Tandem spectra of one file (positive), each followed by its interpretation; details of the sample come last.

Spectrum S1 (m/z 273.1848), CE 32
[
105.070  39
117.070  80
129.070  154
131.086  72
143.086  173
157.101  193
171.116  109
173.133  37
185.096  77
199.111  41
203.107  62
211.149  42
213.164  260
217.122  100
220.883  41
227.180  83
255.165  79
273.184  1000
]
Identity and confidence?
The ion is C18H25O2+. May be an in-source fragment. Estimated probability 0.99. Retention time: 11.1 min.

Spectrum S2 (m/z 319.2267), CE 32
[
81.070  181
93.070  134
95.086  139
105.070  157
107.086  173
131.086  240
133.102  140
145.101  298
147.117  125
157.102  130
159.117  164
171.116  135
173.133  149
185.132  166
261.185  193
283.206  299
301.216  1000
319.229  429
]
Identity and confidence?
The ion is C20H31O3+. Estimated probability 1.00. Retention time: 11.3 min.

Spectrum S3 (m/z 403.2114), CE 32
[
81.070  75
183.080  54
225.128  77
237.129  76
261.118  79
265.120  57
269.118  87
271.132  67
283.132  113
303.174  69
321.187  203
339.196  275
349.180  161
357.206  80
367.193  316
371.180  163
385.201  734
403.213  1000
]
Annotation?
The ion is C23H31O6+. Estimated probability 0.99. Retention time: 11.4 min.

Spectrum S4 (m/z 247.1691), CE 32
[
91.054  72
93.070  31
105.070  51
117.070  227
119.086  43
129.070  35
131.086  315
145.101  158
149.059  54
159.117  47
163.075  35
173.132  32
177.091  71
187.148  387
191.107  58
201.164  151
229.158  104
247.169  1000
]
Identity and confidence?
The ion is C16H23O2+. Estimated probability 1.00. Retention time: 11.4 min.

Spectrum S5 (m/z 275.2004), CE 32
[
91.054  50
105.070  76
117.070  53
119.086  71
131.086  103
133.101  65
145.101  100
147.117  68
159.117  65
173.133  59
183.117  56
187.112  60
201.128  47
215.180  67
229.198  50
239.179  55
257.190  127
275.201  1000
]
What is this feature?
The ion is C18H27O2+. Estimated probability 1.00. Retention time: 11.3 min.

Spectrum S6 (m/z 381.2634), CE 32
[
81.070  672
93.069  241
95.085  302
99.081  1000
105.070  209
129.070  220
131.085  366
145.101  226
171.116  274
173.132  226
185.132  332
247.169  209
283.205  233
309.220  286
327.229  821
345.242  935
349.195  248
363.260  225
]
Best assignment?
The ion is C22H37O5+. Estimated probability 1.00. Retention time: 11.1 min.

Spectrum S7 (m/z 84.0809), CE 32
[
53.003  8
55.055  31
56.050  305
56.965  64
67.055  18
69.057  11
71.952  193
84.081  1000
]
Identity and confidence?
The ion is C5H10N+. Estimated probability 1.00. Retention time: 11.1 min.
Possible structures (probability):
  Prolinol, OCC1CCCN1 as [M+H-H2O]+ (9%)
  piperidin-3-ol, OC1CCCNC1 as [M+H-H2O]+ (9%)
  Tetrahydropyridine, C1=CNCCC1 as [M+H]+ (5%)
  something else (77%)

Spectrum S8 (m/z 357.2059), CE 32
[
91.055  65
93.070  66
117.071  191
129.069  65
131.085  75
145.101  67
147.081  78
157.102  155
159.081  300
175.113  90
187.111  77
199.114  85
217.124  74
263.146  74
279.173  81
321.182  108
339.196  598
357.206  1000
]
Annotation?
The ion is C22H29O4+. Estimated probability 0.94. Retention time: 11.1 min.
Possible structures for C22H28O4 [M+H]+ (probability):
  Kahweol acetate, CC(=O)OCC1(O)CC23CCC4c5ccoc5C=CC4(C)C2CCC1C3 (14%)
  CCC12CCC3C4CCC(=O)C=C4C=CC3C1CCC2(O)C=CC(=O)O (4%)
  something else (82%)

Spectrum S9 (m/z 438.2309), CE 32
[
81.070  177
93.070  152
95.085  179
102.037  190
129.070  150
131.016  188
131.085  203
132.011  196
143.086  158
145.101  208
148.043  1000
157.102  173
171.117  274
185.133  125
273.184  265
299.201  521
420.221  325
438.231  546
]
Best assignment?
The ion is C23H36NO5S+. Estimated probability 0.97. Retention time: 11.2 min.

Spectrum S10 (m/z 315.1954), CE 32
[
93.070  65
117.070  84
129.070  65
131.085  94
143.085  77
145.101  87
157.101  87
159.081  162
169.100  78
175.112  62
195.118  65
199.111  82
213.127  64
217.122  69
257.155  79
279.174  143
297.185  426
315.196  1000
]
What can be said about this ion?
The ion is C20H27O3+. Estimated probability 1.00. Retention time: 11.4 min.

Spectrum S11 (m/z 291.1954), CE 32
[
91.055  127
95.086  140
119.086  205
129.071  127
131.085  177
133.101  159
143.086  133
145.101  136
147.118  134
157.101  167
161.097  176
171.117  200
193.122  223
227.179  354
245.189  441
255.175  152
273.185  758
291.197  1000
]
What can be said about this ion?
The ion is C18H27O3+. Estimated probability 0.99. Retention time: 11.3 min.

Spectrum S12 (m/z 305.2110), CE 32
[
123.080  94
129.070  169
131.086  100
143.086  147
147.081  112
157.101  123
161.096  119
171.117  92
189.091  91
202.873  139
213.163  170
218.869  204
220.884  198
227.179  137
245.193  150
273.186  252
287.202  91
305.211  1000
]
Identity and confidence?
The ion is C19H29O3+. Estimated probability 1.00. Retention time: 11.4 min.

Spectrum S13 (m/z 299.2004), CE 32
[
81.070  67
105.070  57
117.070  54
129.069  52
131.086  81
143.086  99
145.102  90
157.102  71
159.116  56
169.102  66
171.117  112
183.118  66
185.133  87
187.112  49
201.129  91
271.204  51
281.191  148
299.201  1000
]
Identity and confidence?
The ion is C20H27O2+. Estimated probability 1.00. Retention time: 11.2 min.

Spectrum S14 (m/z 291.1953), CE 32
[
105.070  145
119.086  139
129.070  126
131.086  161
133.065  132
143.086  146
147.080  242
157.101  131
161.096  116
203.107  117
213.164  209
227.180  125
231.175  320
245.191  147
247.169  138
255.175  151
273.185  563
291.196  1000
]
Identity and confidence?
The ion is C18H27O3+. Estimated probability 1.00. Retention time: 11.4 min.

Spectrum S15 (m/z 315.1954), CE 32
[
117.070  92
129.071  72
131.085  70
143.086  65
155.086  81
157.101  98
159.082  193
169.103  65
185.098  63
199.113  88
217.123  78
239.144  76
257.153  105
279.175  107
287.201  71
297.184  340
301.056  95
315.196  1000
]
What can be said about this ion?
The ion is C20H27O3+. Estimated probability 1.00. Retention time: 11.3 min.
Possible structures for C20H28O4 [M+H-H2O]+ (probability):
  PGB3 (LMFA03010141), CCC=CCC(O)C=CC1=C(CC=CCCCC(=O)O)C(=O)CC1 (15%)
  something else (85%)

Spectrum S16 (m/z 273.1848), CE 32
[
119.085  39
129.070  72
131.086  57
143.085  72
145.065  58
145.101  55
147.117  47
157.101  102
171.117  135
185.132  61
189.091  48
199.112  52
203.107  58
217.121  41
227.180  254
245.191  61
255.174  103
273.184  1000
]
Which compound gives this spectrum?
The ion is C18H25O2+. Estimated probability 1.00. May be an in-source fragment of S11. Retention time: 11.3 min.

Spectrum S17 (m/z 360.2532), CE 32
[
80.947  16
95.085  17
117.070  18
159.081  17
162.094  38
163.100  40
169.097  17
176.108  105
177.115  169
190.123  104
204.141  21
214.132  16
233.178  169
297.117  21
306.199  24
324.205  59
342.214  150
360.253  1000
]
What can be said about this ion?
The ion is C22H34NO3+. Estimated probability 0.90. Retention time: 11.2 min.

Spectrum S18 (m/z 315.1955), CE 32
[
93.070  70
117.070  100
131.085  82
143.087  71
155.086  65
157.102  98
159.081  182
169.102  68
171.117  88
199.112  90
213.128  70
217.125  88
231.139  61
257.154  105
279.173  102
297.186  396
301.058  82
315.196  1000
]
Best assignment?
The ion is C20H27O3+. Estimated probability 1.00. Retention time: 11.1 min.
Possible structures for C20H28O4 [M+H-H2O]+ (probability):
  PGB3 (LMFA03010141), CCC=CCC(O)C=CC1=C(CC=CCCCC(=O)O)C(=O)CC1 (15%)
  something else (85%)

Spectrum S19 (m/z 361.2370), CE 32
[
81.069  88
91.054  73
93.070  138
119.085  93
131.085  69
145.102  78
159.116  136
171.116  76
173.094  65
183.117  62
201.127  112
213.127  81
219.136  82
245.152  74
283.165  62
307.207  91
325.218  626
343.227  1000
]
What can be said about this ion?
The ion is C22H33O4+. Estimated probability 1.00. Retention time: 11.5 min.

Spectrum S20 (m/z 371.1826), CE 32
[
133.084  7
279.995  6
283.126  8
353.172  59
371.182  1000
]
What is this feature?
The ion is C20H28NaO5+. Estimated probability 0.91. Retention time: 11.5 min.

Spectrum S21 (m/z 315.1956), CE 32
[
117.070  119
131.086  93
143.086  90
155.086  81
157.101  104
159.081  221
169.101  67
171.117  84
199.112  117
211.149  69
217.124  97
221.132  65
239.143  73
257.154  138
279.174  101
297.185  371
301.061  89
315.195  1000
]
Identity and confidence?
The ion is C20H27O3+. Estimated probability 1.00. Retention time: 11.2 min.

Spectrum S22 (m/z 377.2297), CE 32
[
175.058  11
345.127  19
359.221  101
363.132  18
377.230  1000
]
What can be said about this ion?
The ion is C20H34NaO5+. Estimated probability 0.94. Retention time: 11.3 min.
Possible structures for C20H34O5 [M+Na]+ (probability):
  dinoprost, CCCCCC(O)C=CC1C(O)CC(O)C1CC=CCCCC(=O)O (30%)
  alprostadil, CCCCCC(O)C=CC1C(O)CC(=O)C1CCCCCCC(=O)O (5%)
  something else (65%)

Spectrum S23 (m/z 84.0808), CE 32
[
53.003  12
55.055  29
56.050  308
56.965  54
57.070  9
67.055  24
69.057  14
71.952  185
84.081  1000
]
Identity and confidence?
The ion is C5H10N+. Estimated probability 1.00. Retention time: 11.2 min.
Possible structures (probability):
  Prolinol, OCC1CCCN1 as [M+H-H2O]+ (19%)
  piperidin-3-ol, OC1CCCNC1 as [M+H-H2O]+ (10%)
  Tetrahydropyridine, C1=CNCCC1 as [M+H]+ (5%)
  something else (66%)

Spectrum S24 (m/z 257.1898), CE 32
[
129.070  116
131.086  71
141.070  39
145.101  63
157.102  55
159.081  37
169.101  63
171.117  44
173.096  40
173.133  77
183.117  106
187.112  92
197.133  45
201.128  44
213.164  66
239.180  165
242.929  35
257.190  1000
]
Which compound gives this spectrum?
The ion is C18H25O+. Estimated probability 1.00. Retention time: 11.3 min.

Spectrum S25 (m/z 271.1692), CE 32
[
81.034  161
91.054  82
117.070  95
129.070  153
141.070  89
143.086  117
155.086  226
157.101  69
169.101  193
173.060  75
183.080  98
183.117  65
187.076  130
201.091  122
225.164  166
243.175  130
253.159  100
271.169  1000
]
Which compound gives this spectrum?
The ion is C18H23O2+. Estimated probability 0.99. Retention time: 11.2 min.

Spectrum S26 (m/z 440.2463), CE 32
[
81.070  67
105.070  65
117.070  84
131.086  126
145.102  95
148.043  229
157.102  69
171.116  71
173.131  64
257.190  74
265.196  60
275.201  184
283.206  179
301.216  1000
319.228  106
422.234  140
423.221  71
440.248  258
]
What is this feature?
The ion is C23H38NO5S+. Estimated probability 0.99. Retention time: 11.4 min.

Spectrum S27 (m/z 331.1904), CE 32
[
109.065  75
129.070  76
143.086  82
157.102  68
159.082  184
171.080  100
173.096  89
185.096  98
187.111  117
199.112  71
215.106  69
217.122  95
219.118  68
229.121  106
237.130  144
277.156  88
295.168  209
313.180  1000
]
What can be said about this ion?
The ion is C20H27O4+. Estimated probability 1.00. Retention time: 11.2 min.

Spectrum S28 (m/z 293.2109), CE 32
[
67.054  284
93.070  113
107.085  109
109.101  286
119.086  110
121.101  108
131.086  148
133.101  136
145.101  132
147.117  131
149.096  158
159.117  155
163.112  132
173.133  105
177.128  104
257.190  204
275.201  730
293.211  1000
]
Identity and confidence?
The ion is C18H29O3+. Estimated probability 0.99. Retention time: 11.3 min.

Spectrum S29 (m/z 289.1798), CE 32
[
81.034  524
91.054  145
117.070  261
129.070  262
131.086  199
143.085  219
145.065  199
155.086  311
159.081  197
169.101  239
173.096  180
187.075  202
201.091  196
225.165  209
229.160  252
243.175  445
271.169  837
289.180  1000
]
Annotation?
The ion is C18H25O3+. Estimated probability 0.99. Retention time: 11.2 min.

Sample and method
Organism or sample type: Homo sapiens
Mass spectrometer: Thermo Q Exactive HF-X Orbitrap
Material: seminal plasma
Birth outcome: Live birth
Clinical group: normal semen quality
Run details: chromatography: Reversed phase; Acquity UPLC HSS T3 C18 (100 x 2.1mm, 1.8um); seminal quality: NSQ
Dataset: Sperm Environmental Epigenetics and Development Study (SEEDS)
